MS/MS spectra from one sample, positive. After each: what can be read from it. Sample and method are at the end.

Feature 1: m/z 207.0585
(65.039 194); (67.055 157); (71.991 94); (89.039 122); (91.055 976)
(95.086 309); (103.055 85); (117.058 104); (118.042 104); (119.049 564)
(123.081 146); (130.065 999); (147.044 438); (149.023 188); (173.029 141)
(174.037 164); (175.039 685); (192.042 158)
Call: C10H11N2OS+; most likely C10H10N2OS as [M+H]+. No structure assigned. Retention time: 399 s.
Possible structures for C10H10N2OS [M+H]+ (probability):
N-hydroxy-2-(1H-indol-3-yl)ethanethioamide, ON=C(S)Cc1c[nH]c2ccccc12 34%
something else 66%
Peak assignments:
65.039: C5H5+
67.055: C5H7+
71.991: C2H2NS+
89.039: C7H5+
91.055: C7H7+
103.055: C8H7+
117.058: C8H7N+•
118.042: C8H6O+•
119.049: C8H7O+ (loss of C2H4N2S)
130.065: C9H8N+ (loss of CH3NOS)
173.029: C10H7NS+•

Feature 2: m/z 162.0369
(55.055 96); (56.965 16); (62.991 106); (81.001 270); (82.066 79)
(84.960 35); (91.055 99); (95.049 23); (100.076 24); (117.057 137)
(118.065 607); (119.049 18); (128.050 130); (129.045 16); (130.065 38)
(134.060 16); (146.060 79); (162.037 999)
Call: The ion is C9H8NS+. Retention time: 394 s.
Possible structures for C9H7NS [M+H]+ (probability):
1H-indole-3-carbothialdehyde, S=Cc1c[nH]c2ccccc12 10%
something else 90%
Peak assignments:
91.055: C7H7+ (loss of C2HNS)
117.057: C8H7N+•
118.065: C8H8N+ (loss of CS)
128.050: C9H6N+ (loss of H2S)
130.065: C9H8N+ (loss of S)
162.037: precursor

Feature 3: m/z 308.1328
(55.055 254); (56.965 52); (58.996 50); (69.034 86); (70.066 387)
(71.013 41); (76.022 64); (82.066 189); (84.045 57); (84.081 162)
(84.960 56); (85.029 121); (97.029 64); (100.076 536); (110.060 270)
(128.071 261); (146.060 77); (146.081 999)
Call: C12H22NO8+; most likely C12H21NO8 as [M+H]+. No structure assigned. Retention time: 318 s.
Peak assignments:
55.055: C4H7+
69.034: C4H5O+
70.066: C4H8N+
71.013: C3H3O2+
82.066: C5H8N+
84.045: C4H6NO+
84.081: C5H10N+
85.029: C4H5O2+
97.029: C5H5O2+
100.076: C5H10NO+
110.060: C6H8NO+
128.071: C6H10NO2+
146.060: C9H8NO+
146.081: C6H12NO3+

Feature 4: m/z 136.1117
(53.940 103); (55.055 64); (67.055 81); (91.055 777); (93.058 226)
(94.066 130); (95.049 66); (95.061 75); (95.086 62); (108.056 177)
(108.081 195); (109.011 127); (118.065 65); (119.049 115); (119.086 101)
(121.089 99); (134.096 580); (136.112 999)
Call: The ion is C9H14N+. Retention time: 375 s.
Peak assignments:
55.055: C4H7+ (loss of C5H7N)
67.055: C5H7+ (loss of C4H7N)
91.055: C7H7+ (loss of C2H7N)
94.066: C6H8N+ (loss of C3H6)
95.086: C7H11+ (loss of C2H3N)
108.081: C7H10N+ (loss of C2H4)
119.086: C9H11+ (loss of NH3)
121.089: C8H11N+•
136.112: precursor

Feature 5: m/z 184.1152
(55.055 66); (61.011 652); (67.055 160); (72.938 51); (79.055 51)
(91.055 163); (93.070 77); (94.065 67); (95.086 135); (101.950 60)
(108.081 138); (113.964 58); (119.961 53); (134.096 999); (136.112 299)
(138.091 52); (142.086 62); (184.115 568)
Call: The ion is C10H18NS+. Retention time: 373 s.
Peak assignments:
55.055: C4H7+
61.011: C2H5S+
67.055: C5H7+
79.055: C6H7+
91.055: C7H7+ (loss of C3H11NS)
93.070: C7H9+ (loss of C3H9NS)
94.065: C6H8N+ (loss of C4H10S)
95.086: C7H11+ (loss of C3H7NS)
108.081: C7H10N+ (loss of C3H8S)
134.096: C9H12N+ (loss of CH6S)
136.112: C9H14N+ (loss of CH4S)
184.115: precursor

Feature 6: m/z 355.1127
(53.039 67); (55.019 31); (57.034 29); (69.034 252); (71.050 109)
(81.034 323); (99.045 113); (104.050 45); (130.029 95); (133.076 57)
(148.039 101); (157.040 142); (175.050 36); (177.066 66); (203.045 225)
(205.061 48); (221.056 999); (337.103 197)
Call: C15H19N2O8+; most likely C15H18N2O8 as [M+H]+. No structure assigned. Retention time: 329 s.
Peak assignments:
53.039: C4H5+
69.034: C4H5O+
71.050: C4H7O+
81.034: C5H5O+
99.045: C5H7O2+
104.050: C7H6N+
133.076: C8H9N2+
148.039: C8H6NO2+
157.040: C9H5N2O+
177.066: C9H9N2O2+
203.045: C10H7N2O3+
205.061: C10H9N2O3+
221.056: C10H9N2O4+
337.103: C15H17N2O7+ (loss of H2O)

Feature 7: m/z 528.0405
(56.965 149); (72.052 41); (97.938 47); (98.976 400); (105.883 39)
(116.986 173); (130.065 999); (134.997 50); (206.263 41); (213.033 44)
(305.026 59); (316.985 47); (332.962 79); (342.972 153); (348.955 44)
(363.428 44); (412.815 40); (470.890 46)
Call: Unknown. Retention time: 401 s.

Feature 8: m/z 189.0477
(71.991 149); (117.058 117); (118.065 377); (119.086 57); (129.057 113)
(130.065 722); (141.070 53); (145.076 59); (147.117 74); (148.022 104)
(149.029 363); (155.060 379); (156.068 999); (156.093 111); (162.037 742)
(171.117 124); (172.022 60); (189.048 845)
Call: C10H9N2S+; most likely C10H8N2S as [M+H]+. No structure assigned. Retention time: 392 s.
Peak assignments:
71.991: C2H2NS+
117.058: C8H7N+•
118.065: C8H8N+ (loss of C2HNS)
129.057: C9H7N+•
130.065: C9H8N+ (loss of CHNS)
145.076: C9H9N2+ (loss of CS)
148.022: C8H6NS+ (loss of C2H3N)
149.029: C8H7NS+•
155.060: C10H7N2+ (loss of H2S)
156.068: C10H8N2+•
162.037: C9H8NS+ (loss of HCN)
172.022: C10H6NS+ (loss of NH3)
189.048: precursor

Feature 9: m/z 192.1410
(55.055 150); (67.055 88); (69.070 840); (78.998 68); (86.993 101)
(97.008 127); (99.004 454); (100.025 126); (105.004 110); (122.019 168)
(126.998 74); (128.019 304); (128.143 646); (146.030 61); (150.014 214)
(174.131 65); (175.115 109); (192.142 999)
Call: C9H22NOS+; most likely C9H21NOS as [M+H]+. No structure assigned. Retention time: 314 s.
Possible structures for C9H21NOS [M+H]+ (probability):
8-aminooctyl-methyl-oxidosulfanium, C[S+]([O-])CCCCCCCCN 56%
something else 44%
Peak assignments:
55.055: C4H7+
67.055: C5H7+
69.070: C5H9+
128.143: C8H18N+ (loss of CH4OS)
174.131: C9H20NS+ (loss of H2O)
175.115: C9H19OS+ (loss of NH3)
192.142: precursor

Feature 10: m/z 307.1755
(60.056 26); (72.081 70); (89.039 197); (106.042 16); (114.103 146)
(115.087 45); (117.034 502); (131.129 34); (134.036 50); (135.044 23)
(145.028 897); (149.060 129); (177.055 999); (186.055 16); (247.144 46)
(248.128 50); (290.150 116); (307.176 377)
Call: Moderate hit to Feruloyl agmatine, COc1cc(C=CC(=O)NCCCCN=C(N)N)ccc1O; C15H22N4O3 as [M+H]+. The formula is firmer than the structure. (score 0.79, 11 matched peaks). Retention time: 378 s.
Peak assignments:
114.103: C5H12N3+
115.087: C5H11N2O+
117.034: C8H5O+
131.129: C5H15N4+
145.028: C9H5O2+
149.060: C9H9O2+
177.055: C10H9O3+
247.144: C14H19N2O2+ (loss of CH4N2O)
290.150: C15H20N3O3+ (loss of NH3)
307.176: precursor

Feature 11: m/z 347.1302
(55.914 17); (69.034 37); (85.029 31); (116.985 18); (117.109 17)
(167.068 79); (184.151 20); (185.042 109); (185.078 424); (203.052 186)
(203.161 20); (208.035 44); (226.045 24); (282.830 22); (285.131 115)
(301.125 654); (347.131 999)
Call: C13H24NaO9+; most likely C13H24O9 as [M+Na]+. No structure assigned. Retention time: 343 s.
Possible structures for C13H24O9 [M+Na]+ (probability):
O=C(O)C(O)CCCCCOC1OC(CO)C(O)C(O)C1O (in silico) 11%
something else 89%
Peak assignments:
69.034: C4H5O+
85.029: C4H5O2+
167.068: C7H12NaO3+
185.042: C6H10NaO5+
185.078: C7H14NaO4+
203.052: C6H12NaO6+
285.131: C12H22NaO6+ (loss of CH2O3)
301.125: C12H22NaO7+ (loss of CH2O2)
347.131: precursor

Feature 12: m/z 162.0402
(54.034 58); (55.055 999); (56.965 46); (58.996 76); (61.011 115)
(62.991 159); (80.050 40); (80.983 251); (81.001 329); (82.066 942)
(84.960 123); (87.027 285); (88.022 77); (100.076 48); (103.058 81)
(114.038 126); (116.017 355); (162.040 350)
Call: C6H12NS2+; most likely C6H11NS2 as [M+H]+. No structure assigned. Class: Organic disulfides. Retention time: 363 s.
Possible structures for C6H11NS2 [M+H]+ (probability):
5-(methyldisulfanyl)pentanenitrile, CSSCCCCC#N 22%
4-(Methylthio)butyl thiocyanate, CSCCCCSC#N 3%
something else 75%
Peak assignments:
54.034: C3H4N+
55.055: C4H7+
58.996: C2H3S+
61.011: C2H5S+
80.050: C5H6N+ (loss of CH6S2)
80.983: CH5S2+ (loss of C5H7N)
82.066: C5H8N+ (loss of CH4S2)
87.027: C4H7S+ (loss of C2H5NS)
88.022: C3H6NS+ (loss of C3H6S)
103.058: C5H11S+ (loss of CHNS)
114.038: C5H8NS+ (loss of CH4S)
162.040: precursor

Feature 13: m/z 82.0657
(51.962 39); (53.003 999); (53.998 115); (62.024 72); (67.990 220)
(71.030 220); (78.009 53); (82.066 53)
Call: No confident match or formula. Retention time: 312 s.

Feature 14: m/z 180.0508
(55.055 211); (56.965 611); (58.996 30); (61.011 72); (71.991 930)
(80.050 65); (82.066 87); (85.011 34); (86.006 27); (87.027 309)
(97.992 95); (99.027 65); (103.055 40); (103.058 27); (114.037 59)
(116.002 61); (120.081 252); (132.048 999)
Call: C6H14NOS2+; most likely C6H13NOS2 as [M+H]+. No structure assigned. Retention time: 369 s.
Possible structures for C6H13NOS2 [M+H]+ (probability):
N-hydroxy-5-methylsulfanylpentanethioamide, CSCCCCC(=S)NO 9%
CSSCCCCC=NO (in silico) 4%
something else 87%
Peak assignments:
55.055: C4H7+
61.011: C2H5S+
71.991: C2H2NS+
80.050: C5H6N+
82.066: C5H8N+ (loss of CH6OS2)
87.027: C4H7S+ (loss of C2H7NOS)
99.027: C5H7S+ (loss of CH7NOS)
114.037: C5H8NS+ (loss of CH6OS)
132.048: C5H10NOS+ (loss of CH4S)

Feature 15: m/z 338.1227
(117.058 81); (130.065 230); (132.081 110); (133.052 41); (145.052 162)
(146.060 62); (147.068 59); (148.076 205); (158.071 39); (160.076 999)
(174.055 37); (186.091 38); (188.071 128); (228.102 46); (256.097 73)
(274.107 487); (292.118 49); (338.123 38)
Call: C16H20NO7+; most likely C16H19NO7 as [M+H]+. No structure assigned. Retention time: 408 s.
Possible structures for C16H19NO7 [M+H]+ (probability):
COc1cccc2[nH]cc(CC3(O)C(=O)OC(C(O)CO)C3O)c12 39%
COc1cccc2c1c(CC(=O)O)cn2C1OC(CO)C(O)C1O (in silico) 3%
something else 58%
Peak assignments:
130.065: C9H8N+
132.081: C9H10N+
145.052: C9H7NO+•
146.060: C9H8NO+
148.076: C9H10NO+
160.076: C10H10NO+
188.071: C11H10NO2+
228.102: C14H14NO2+
256.097: C15H14NO3+ (loss of CH6O4)
274.107: C15H16NO4+ (loss of CH2O2 + H2O)
292.118: C15H18NO5+ (loss of CH2O2)
338.123: precursor

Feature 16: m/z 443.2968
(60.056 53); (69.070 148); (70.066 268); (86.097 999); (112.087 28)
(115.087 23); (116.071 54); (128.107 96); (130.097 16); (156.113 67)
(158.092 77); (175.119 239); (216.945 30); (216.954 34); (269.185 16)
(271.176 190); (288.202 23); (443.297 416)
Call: C20H39N6O5+; most likely C20H38N6O5 as [M+H]+. No structure assigned. Retention time: 404 s.
Possible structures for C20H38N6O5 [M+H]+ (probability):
Leupeptin acid, CC(=O)NC(CC(C)C)C(=O)NC(CC(C)C)C(=O)NC(CCCN=C(N)N)C(=O)O 30%
something else 70%
Peak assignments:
69.070: C5H9+
70.066: C4H8N+
86.097: C5H12N+
116.071: C5H10NO2+
128.107: C7H14NO+
156.113: C7H14N3O+
158.092: C6H12N3O2+
175.119: C6H15N4O2+
443.297: precursor

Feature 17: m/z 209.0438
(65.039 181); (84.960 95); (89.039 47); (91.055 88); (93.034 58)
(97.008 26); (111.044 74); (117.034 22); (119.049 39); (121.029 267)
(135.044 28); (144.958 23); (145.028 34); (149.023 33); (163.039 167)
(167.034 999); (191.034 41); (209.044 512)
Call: The ion is C10H9O5+. Retention time: 306 s.
Peak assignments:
65.039: C5H5+
89.039: C7H5+
91.055: C7H7+
93.034: C6H5O+
111.044: C6H7O2+ (loss of C4H2O3)
121.029: C7H5O2+ (loss of C3H4O3)
163.039: C9H7O3+ (loss of CH2O2)
167.034: C8H7O4+ (loss of C2H2O)
191.034: C10H7O4+ (loss of H2O)
209.044: precursor

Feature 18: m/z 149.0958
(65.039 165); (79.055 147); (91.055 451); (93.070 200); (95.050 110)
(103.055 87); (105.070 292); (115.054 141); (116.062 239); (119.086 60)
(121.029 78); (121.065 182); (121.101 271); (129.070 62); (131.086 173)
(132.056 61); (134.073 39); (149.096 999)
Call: The ion is C10H13O+. Retention time: 403 s.
Peak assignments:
65.039: C5H5+ (loss of C5H8O)
79.055: C6H7+ (loss of C4H6O)
91.055: C7H7+ (loss of C3H6O)
93.070: C7H9+ (loss of C3H4O)
95.050: C6H7O+ (loss of C4H6)
103.055: C8H7+ (loss of C2H6O)
105.070: C8H9+ (loss of C2H4O)
115.054: C9H7+ (loss of CH6O)
116.062: C9H8+•
119.086: C9H11+ (loss of CH2O)
121.065: C8H9O+ (loss of C2H4)
121.101: C9H13+ (loss of CO)
131.086: C10H11+ (loss of H2O)
149.096: precursor

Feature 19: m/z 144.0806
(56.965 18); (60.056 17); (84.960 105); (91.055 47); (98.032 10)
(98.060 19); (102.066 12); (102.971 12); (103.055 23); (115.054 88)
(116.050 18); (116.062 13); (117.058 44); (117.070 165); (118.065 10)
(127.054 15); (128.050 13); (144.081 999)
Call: The ion is C10H10N+. May be an in-source fragment. Retention time: 356 s.
Peak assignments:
91.055: C7H7+ (loss of C3H3N)
103.055: C8H7+ (loss of C2H3N)
115.054: C9H7+ (loss of CH3N)
116.050: C8H6N+ (loss of C2H4)
117.058: C8H7N+•
117.070: C9H9+ (loss of HCN)
118.065: C8H8N+ (loss of C2H2)
127.054: C10H7+ (loss of NH3)
128.050: C9H6N+ (loss of CH4)
144.081: precursor

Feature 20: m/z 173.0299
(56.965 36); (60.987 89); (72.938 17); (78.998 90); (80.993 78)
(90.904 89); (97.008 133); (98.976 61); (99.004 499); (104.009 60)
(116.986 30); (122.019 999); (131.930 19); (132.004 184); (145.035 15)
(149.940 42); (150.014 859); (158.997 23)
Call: Unassigned. Retention time: 285 s.

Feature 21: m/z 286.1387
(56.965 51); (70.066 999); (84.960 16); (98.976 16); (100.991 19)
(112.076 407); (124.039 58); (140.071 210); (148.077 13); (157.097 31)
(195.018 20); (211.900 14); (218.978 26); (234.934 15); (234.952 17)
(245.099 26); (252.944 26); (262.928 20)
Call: C12H20N3O5+; most likely C12H19N3O5 as [M+H]+. No structure assigned. Retention time: 287 s.
Peak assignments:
70.066: C4H8N+
112.076: C6H10NO+
124.039: C6H6NO2+
140.071: C7H10NO2+

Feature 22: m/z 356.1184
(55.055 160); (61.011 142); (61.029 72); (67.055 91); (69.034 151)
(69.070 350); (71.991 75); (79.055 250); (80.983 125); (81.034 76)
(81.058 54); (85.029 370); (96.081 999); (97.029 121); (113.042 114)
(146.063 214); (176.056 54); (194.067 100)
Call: C13H26NO6S2+; most likely C13H25NO6S2 as [M+H]+. No structure assigned. Class: Organooxygen compounds. Retention time: 416 s.
Possible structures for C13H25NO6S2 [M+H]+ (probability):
5-Methylthiopentyldesulfoglucosinolate, CSCCCCCC(=NO)SC1OC(CO)C(O)C(O)C1O 54%
C[S+]([O-])CCCCCC(=N)SC1OC(CO)C(O)C(O)C1O 4%
something else 42%
Peak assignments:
55.055: C4H7+
61.011: C2H5S+
61.029: C2H5O2+
67.055: C5H7+
69.034: C4H5O+
69.070: C5H9+
71.991: C2H2NS+
79.055: C6H7+
80.983: CH5S2+
81.034: C5H5O+
85.029: C4H5O2+
96.081: C6H10N+
97.029: C5H5O2+
113.042: C6H9S+
146.063: C6H12NOS+
176.056: C7H14NS2+

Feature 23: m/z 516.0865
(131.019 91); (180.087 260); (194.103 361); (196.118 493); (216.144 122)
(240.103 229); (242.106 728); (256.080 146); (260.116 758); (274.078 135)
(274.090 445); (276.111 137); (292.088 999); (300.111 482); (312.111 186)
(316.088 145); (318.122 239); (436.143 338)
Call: Not annotated. Retention time: 372 s.

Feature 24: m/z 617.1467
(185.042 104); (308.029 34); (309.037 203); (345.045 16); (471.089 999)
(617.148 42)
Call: [M+Na]+ of C27H30O15: Kaempferol-3-O-glucoside-7-O-rhamnoside, CC1OC(Oc2cc(O)c3c(=O)c(OC4OC(CO)C(O)C(O)C4O)c(-c4ccc(O)cc4)oc3c2)C(O)C(O)C1O, or an isomer much like it. Class: Flavonoids. Retention time: 411 s.
Possible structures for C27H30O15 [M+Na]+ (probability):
Kaempferol-3-O-glucoside-7-O-rhamnoside, CC1OC(Oc2cc(O)c3c(=O)c(OC4OC(CO)C(O)C(O)C4O)c(-c4ccc(O)cc4)oc3c2)C(O)C(O)C1O 27%
kaempferol 3-O-rhamnoside-7-O-glucoside, CC1OC(Oc2c(-c3ccc(O)cc3)oc3cc(OC4OC(CO)C(O)C(O)C4O)cc(O)c3c2=O)C(O)C(O)C1O 11%
CC1OC(Oc2cc(O)cc3oc(-c4ccc(O)cc4)c(OC4OC(CO)C(O)C(O)C4O)c(=O)c23)C(O)C(O)C1O 3%
something else 59%
Peak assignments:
185.042: C6H10NaO5+
309.037: C15H10NaO6+
471.089: C21H20NaO11+
617.148: precursor

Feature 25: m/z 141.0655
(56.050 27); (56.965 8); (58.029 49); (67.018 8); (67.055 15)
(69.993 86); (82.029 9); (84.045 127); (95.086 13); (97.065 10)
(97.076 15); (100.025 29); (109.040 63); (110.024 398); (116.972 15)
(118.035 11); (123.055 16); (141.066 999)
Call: The ion is C6H9N2O2+. Retention time: 322 s.
Peak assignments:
56.050: C3H6N+ (loss of C3H3NO2)
58.029: C2H4NO+ (loss of C4H5NO)
69.993: C2NO2+ (loss of C4H9N)
84.045: C4H6NO+ (loss of C2H3NO)
109.040: C5H5N2O+ (loss of CH4O)
110.024: C5H4NO2+ (loss of CH5N)
123.055: C6H7N2O+ (loss of H2O)
141.066: precursor

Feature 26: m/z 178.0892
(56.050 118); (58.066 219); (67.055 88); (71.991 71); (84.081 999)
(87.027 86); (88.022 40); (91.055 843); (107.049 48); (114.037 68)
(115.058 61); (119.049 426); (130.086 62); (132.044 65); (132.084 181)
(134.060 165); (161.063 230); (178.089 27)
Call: C7H16NO2S+; most likely C7H15NO2S as [M+H]+. No structure assigned. Retention time: 313 s.
Possible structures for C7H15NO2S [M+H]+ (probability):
Dihomomethionine, CSCCCCC(N)C(=O)O 20%
something else 80%
Peak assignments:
56.050: C3H6N+
58.066: C3H8N+
67.055: C5H7+
71.991: C2H2NS+
84.081: C5H10N+ (loss of C2H6O2S)
87.027: C4H7S+ (loss of C3H9NO2)
88.022: C3H6NS+ (loss of C4H10O2)
91.055: C7H7+ (loss of H9NO2S)
114.037: C5H8NS+ (loss of C2H8O2)
115.058: C6H11S+ (loss of CH5NO2)
130.086: C6H12NO2+ (loss of CH4S)
132.084: C6H14NS+ (loss of CH2O2)
161.063: C7H13O2S+ (loss of NH3)
178.089: precursor

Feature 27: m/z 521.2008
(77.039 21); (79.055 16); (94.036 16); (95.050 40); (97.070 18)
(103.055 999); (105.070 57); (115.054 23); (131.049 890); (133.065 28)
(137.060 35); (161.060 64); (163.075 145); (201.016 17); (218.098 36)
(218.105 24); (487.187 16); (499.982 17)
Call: The ion is C26H33O11+. Retention time: 387 s.
Peak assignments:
103.055: C8H7+
105.070: C8H9+
131.049: C9H7O+
161.060: C10H9O2+
163.075: C10H11O2+

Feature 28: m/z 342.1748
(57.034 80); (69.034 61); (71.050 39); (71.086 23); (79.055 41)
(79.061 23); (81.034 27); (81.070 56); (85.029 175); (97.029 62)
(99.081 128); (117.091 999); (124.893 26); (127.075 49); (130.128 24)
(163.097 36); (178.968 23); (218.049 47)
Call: C13H28NO9+; most likely C13H24O9 as [M+NH4]+. No structure assigned. Class: Fatty Acyls. Retention time: 346 s.
Peak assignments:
57.034: C3H5O+
69.034: C4H5O+
79.055: C6H7+
81.070: C6H9+
85.029: C4H5O2+
97.029: C5H5O2+
99.081: C6H11O+
117.091: C6H13O2+
127.075: C7H11O2+

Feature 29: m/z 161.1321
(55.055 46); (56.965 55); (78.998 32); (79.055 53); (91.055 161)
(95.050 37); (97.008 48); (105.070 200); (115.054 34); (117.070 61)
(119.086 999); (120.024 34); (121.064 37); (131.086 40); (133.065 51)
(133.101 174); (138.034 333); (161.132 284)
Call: The ion is C12H17+. Retention time: 404 s.
Peak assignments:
55.055: C4H7+
79.055: C6H7+ (loss of C6H10)
91.055: C7H7+ (loss of C5H10)
105.070: C8H9+ (loss of C4H8)
117.070: C9H9+ (loss of C3H8)
119.086: C9H11+ (loss of C3H6)
131.086: C10H11+ (loss of C2H6)
133.101: C10H13+ (loss of C2H4)
161.132: precursor

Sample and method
Organism: Arabidopsis thaliana
MS platform: Q Exactive
Sample metadata: treatment: wounding; genotype: wild type (Col); time: 6 h after wounding; method: C18 reverse phase, positive ESI, Q Exactive; extract: methanol-water (1:1); setting: ambient light; material: leaves
Data set: Athaliana WT mutant 0-6h positive mode
